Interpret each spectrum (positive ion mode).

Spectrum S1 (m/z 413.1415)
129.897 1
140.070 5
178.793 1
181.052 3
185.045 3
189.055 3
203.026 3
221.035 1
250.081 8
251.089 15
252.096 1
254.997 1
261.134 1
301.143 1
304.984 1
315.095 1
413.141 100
C17H26NaO10+; most likely C17H26O10 as [M+Na]+. No structure assigned. It comes off at 53 s.
Peak formulas, by exact mass: 185.045 C8H9O5+; 189.055 C11H9O3+; 250.081 C11H15NaO5+•; 251.089 C11H16NaO5+ (C6H10O5 lost); 261.134 C12H21O6+ (C5H5NaO4 lost); 413.141 C17H26NaO10+ (precursor)
Structure candidates for C17H26O10 [M+Na]+, most likely first: 48% COc1cc(CC(O)CO)cc(OC)c1OC1OC(CO)C(O)C(O)C1O; 52% other

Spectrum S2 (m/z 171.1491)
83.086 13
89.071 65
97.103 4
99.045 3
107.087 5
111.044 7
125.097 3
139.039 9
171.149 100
C9H19N2O+; most likely C9H18N2O as [M+H]+. No structure assigned. It comes off at 13 s.
Peak formulas, by exact mass: 83.086 C6H11+ (C3H8N2O lost); 89.071 C3H9N2O+ (C6H10 lost); 171.149 C9H19N2O+ (precursor)
Structure candidates for C9H18N2O [M+H]+, most likely first: 25% 3-Cyclohexyl-1,1-dimethylurea, CN(C)C(=O)NC1CCCCC1; 5% 1-Cyclohexyl-3-ethylurea, CCNC(=O)NC1CCCCC1; 70% other

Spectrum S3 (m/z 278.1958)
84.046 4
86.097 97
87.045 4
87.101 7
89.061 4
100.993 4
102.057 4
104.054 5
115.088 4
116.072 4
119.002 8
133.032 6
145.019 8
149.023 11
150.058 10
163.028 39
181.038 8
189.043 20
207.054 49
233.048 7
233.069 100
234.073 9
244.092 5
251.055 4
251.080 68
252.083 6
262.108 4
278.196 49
Not annotated. It comes off at 34 s.

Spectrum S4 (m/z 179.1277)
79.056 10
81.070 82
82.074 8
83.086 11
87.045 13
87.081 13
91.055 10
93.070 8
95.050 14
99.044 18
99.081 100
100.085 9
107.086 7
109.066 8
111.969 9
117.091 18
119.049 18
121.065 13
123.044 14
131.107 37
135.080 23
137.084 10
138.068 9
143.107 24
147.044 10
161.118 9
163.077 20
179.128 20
C8H19O4+; most likely C8H18O4 as [M+H]+. No structure assigned. It comes off at 50 s.
Peak formulas, by exact mass: 81.070 C6H9+ (C2H10O4 lost); 83.086 C6H11+ (C2H8O4 lost); 87.045 C4H7O2+ (C4H12O2 lost); 87.081 C5H11O+ (C3H8O3 lost); 91.055 C7H7+ (CH12O4 lost); 93.070 C7H9+ (CH10O4 lost); 95.050 C6H7O+ (C2H12O3 lost); 99.044 C5H7O2+ (C3H12O2 lost); 99.081 C6H11O+ (C2H8O3 lost); 107.086 C8H11+ (H8O4 lost); 117.091 C6H13O2+ (C2H6O2 lost); 131.107 C7H15O2+ (CH4O2 lost); 143.107 C8H15O2+ (2 H2O lost); 161.118 C8H17O3+ (H2O lost); 179.128 C8H19O4+ (precursor)

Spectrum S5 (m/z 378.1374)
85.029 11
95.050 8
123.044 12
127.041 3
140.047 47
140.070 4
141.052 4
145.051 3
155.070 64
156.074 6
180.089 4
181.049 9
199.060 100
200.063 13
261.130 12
[M+NH4]+ of C15H20O10: Glucosyringic acid, COc1cc(C(=O)O)cc(OC)c1OC1OC(CO)C(O)C(O)C1O, or an isomer much like it. Likely class: Tannins. It comes off at 62 s.
Peak formulas, by exact mass: 85.029 C4H5O2+; 95.050 C6H7O+; 123.044 C7H7O2+; 140.047 C7H8O3+•; 155.070 C8H11O3+; 181.049 C9H9O4+ (C6H15NO6 lost); 199.060 C9H11O5+ (C6H13NO5 lost)
Structure candidates for C15H20O10 [M+NH4]+, most likely first: 40% Glucosyringic acid, COc1cc(C(=O)O)cc(OC)c1OC1OC(CO)C(O)C(O)C1O; 12% Benzoic acid + 1O, 2MeO, O-Hex, COc1cc(C(=O)OC2OC(CO)C(O)C(O)C2O)cc(OC)c1O; 48% other

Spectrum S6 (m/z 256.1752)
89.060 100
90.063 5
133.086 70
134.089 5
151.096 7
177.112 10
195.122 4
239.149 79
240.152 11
[M+NH4]+ of C10H22O6: pentaethylene glycol, OCCOCCOCCOCCOCCO. Likely class: Organooxygen compounds. It comes off at 59 s.
Peak formulas, by exact mass: 89.060 C4H9O2+ (piece *CCOCCO); 151.096 C6H15O4+ (piece *OCCOCCOCCO); 177.112 C8H17O4+ (piece *CCOCCOCCOCCO); 195.122 C8H19O5+ (piece *OCCOCCOCCOCCO); 239.149 C10H23O6+ (NH3 lost)
Structure candidates for C10H22O6 [M+NH4]+, most likely first: 91% pentaethylene glycol, OCCOCCOCCOCCOCCO; 9% other

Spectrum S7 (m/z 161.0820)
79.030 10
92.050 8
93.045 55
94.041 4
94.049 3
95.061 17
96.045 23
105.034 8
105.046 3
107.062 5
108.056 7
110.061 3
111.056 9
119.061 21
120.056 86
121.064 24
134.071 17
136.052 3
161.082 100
Composition C8H9N4+; not identified further. It comes off at 21 s.
Peak formulas, by exact mass: 79.030 C4H3N2+ (C4H6N2 lost); 92.050 C6H6N+ (C2H3N3 lost); 93.045 C5H5N2+ (C3H4N2 lost); 95.061 C5H7N2+ (C3H2N2 lost); 108.056 C5H6N3+ (C3H3N lost); 119.061 C7H7N2+ (CH2N2 lost); 120.056 C6H6N3+ (C2H3N lost); 121.064 C6H7N3+•; 134.071 C7H8N3+ (HCN lost); 161.082 C8H9N4+ (precursor)

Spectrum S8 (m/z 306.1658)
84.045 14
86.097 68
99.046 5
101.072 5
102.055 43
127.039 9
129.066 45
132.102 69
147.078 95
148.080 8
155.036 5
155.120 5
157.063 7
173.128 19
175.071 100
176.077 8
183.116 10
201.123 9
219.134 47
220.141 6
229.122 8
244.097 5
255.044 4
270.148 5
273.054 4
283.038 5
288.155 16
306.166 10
C12H24N3O6+; most likely C12H23N3O6 as [M+H]+. No structure assigned. Likely class: Polypeptides. It comes off at 40 s.
Peak formulas, by exact mass: 84.045 C4H6NO+; 86.097 C5H12N+; 102.055 C4H8NO2+; 127.039 C6H7O3+ (C6H17N3O3 lost); 129.066 C5H9N2O2+ (C7H15NO4 lost); 132.102 C6H14NO2+ (C6H10N2O4 lost); 147.078 C8H9N3+•; 173.128 C8H17N2O2+ (C4H7NO4 lost); 175.071 C6H11N2O4+ (C6H13NO2 lost); 201.123 C9H17N2O3+ (C3H7NO3 lost); 219.134 C9H19N2O4+ (C3H5NO2 lost); 288.155 C12H22N3O5+ (H2O lost); 306.166 C12H24N3O6+ (precursor)
Structure candidates for C12H23N3O6 [M+H]+, most likely first: 49% Ser-Ser-Leu, CC(C)CC(NC(=O)C(CO)NC(=O)C(N)CO)C(=O)O; 10% Ser-Ser-Ile, CCC(C)C(NC(=O)C(CO)NC(=O)C(N)CO)C(=O)O; 41% other

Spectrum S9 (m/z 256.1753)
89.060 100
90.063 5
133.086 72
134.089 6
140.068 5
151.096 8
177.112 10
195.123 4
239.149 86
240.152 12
[M+NH4]+ of C10H22O6: pentaethylene glycol, OCCOCCOCCOCCOCCO. Likely class: Organooxygen compounds. It comes off at 64 s.
Peak formulas, by exact mass: 89.060 C4H9O2+ (piece *CCOCCO); 151.096 C6H15O4+ (piece *OCCOCCOCCO); 177.112 C8H17O4+ (piece *CCOCCOCCOCCO); 195.123 C8H19O5+ (piece *OCCOCCOCCOCCO); 239.149 C10H23O6+ (NH3 lost)
Structure candidates for C10H22O6 [M+NH4]+, most likely first: 91% pentaethylene glycol, OCCOCCOCCOCCOCCO; 9% other

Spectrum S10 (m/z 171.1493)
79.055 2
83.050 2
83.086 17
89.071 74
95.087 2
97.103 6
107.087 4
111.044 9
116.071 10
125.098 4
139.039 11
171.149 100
C9H19N2O+; most likely C9H18N2O as [M+H]+. No structure assigned. It comes off at 3 s.
Peak formulas, by exact mass: 83.086 C6H11+ (C3H8N2O lost); 89.071 C3H9N2O+ (C6H10 lost); 171.149 C9H19N2O+ (precursor)
Structure candidates for C9H18N2O [M+H]+, most likely first: 25% 3-Cyclohexyl-1,1-dimethylurea, CN(C)C(=O)NC1CCCCC1; 5% 1-Cyclohexyl-3-ethylurea, CCNC(=O)NC1CCCCC1; 70% other

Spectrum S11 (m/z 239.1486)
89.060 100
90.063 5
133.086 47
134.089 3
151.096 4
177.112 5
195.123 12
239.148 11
Composition C10H23O6+; not identified further. Likely class: Organooxygen compounds. Possibly formed in the source. It comes off at 52 s.
Peak formulas, by exact mass: 89.060 C4H9O2+ (C6H14O4 lost); 151.096 C6H15O4+ (C4H8O2 lost); 177.112 C8H17O4+ (C2H6O2 lost); 195.123 C8H19O5+ (C2H4O lost); 239.148 C10H23O6+ (precursor)

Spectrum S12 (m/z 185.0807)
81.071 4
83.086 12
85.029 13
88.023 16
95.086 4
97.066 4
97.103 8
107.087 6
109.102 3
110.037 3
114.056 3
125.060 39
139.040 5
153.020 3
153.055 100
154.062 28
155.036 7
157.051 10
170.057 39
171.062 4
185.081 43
[M+H]+ of C9H12O4. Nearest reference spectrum 3,4,5-Trimethoxyphenol, COc1cc(O)cc(OC)c1OC; the fit is partial, so an isomer is as likely. It comes off at 10 s.
Peak formulas, by exact mass: 125.060 C7H9O2+ (C2H4O2 lost); 153.055 C8H9O3+ (CH4O lost); 154.062 C8H10O3+•; 170.057 C8H10O4+•; 185.081 C9H13O4+ (precursor)

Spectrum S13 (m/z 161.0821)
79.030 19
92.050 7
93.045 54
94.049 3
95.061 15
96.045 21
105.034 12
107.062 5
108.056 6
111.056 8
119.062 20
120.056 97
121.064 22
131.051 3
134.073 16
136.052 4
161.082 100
Composition C8H9N4+; not identified further. It comes off at 10 s.
Peak formulas, by exact mass: 79.030 C4H3N2+ (C4H6N2 lost); 92.050 C6H6N+ (C2H3N3 lost); 93.045 C5H5N2+ (C3H4N2 lost); 95.061 C5H7N2+ (C3H2N2 lost); 108.056 C5H6N3+ (C3H3N lost); 120.056 C6H6N3+ (C2H3N lost); 121.064 C6H7N3+•; 161.082 C8H9N4+ (precursor)

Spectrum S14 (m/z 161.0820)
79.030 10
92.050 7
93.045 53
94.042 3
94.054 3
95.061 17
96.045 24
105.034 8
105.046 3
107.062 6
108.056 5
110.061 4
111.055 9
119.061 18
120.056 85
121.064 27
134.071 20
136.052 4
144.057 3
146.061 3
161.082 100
Composition C8H9N4+; not identified further. It comes off at 26 s.
Peak formulas, by exact mass: 79.030 C4H3N2+ (C4H6N2 lost); 92.050 C6H6N+ (C2H3N3 lost); 93.045 C5H5N2+ (C3H4N2 lost); 95.061 C5H7N2+ (C3H2N2 lost); 108.056 C5H6N3+ (C3H3N lost); 119.061 C7H7N2+ (CH2N2 lost); 120.056 C6H6N3+ (C2H3N lost); 121.064 C6H7N3+•; 134.071 C7H8N3+ (HCN lost); 161.082 C8H9N4+ (precursor)

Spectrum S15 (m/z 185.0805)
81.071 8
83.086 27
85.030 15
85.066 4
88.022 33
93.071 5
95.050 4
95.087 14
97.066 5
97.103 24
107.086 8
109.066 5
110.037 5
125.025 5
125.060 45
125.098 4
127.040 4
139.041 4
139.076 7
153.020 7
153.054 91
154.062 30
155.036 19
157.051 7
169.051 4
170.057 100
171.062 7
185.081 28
C9H13O4+; most likely C9H12O4 as [M+H]+. No structure assigned. Likely class: Phenols. It comes off at 16 s.
Peak formulas, by exact mass: 83.086 C6H11+ (C3H2O4 lost); 93.071 C7H9+ (C2H4O4 lost); 107.086 C8H11+ (CH2O4 lost); 109.066 C7H9O+ (C2H4O3 lost); 125.060 C7H9O2+ (C2H4O2 lost); 139.076 C8H11O2+ (CH2O2 lost); 153.054 C8H9O3+ (CH4O lost); 154.062 C8H10O3+•; 170.057 C8H10O4+•; 185.081 C9H13O4+ (precursor)

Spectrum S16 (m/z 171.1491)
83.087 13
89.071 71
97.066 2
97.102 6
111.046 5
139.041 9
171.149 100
C9H19N2O+; most likely C9H18N2O as [M+H]+. No structure assigned. It comes off at 24 s.
Peak formulas, by exact mass: 89.071 C3H9N2O+ (C6H10 lost); 97.102 C7H13+ (C2H6N2O lost); 171.149 C9H19N2O+ (precursor)
Structure candidates for C9H18N2O [M+H]+, most likely first: 25% 3-Cyclohexyl-1,1-dimethylurea, CN(C)C(=O)NC1CCCCC1; 5% 1-Cyclohexyl-3-ethylurea, CCNC(=O)NC1CCCCC1; 70% other

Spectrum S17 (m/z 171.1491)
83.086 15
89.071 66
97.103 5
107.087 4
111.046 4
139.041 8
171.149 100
C9H19N2O+; most likely C9H18N2O as [M+H]+. No structure assigned. It comes off at 19 s.
Peak formulas, by exact mass: 83.086 C6H11+ (C3H8N2O lost); 89.071 C3H9N2O+ (C6H10 lost); 171.149 C9H19N2O+ (precursor)
Structure candidates for C9H18N2O [M+H]+, most likely first: 25% 3-Cyclohexyl-1,1-dimethylurea, CN(C)C(=O)NC1CCCCC1; 5% 1-Cyclohexyl-3-ethylurea, CCNC(=O)NC1CCCCC1; 70% other

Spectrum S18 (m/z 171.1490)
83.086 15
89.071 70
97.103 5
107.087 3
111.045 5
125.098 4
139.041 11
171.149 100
C9H19N2O+; most likely C9H18N2O as [M+H]+. No structure assigned. It comes off at 29 s.
Peak formulas, by exact mass: 83.086 C6H11+ (C3H8N2O lost); 89.071 C3H9N2O+ (C6H10 lost); 171.149 C9H19N2O+ (precursor)
Structure candidates for C9H18N2O [M+H]+, most likely first: 25% 3-Cyclohexyl-1,1-dimethylurea, CN(C)C(=O)NC1CCCCC1; 5% 1-Cyclohexyl-3-ethylurea, CCNC(=O)NC1CCCCC1; 70% other

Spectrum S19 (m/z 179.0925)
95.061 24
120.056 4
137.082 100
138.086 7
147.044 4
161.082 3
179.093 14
Composition C8H11N4O+; not identified further. It comes off at 14 s.
Peak formulas, by exact mass: 95.061 C5H7N2+ (C3H4N2O lost); 120.056 C6H6N3+ (C2H5NO lost); 137.082 C6H9N4+ (C2H2O lost); 179.093 C8H11N4O+ (precursor)

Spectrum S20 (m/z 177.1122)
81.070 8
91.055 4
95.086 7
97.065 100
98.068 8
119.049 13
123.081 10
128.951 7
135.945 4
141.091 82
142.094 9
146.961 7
C8H17O4+; most likely C8H16O4 as [M+H]+. No structure assigned. It comes off at 45 s.
Peak formulas, by exact mass: 81.070 C6H9+ (C2H8O4 lost); 95.086 C7H11+ (CH6O4 lost); 97.065 C6H9O+ (C2H8O3 lost); 123.081 C8H11O+ (3 H2O lost); 141.091 C8H13O2+ (2 H2O lost)
Structure candidates for C8H16O4 [M+H]+, most likely first: 18% CC(O)C1(O)CCC(O)OC1C (in silico); 4% 2,3-Dihydropyrenophorolic acid, CC(O)CCC(O)CCC(=O)O; 78% other

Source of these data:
Source given for the study: environmental samples
Instrument: Q Exactive
Run details: material: surface swab; extract: 50% ethanol swab; setting: roommates apartment
Dataset: MS Human Habitat Group 4
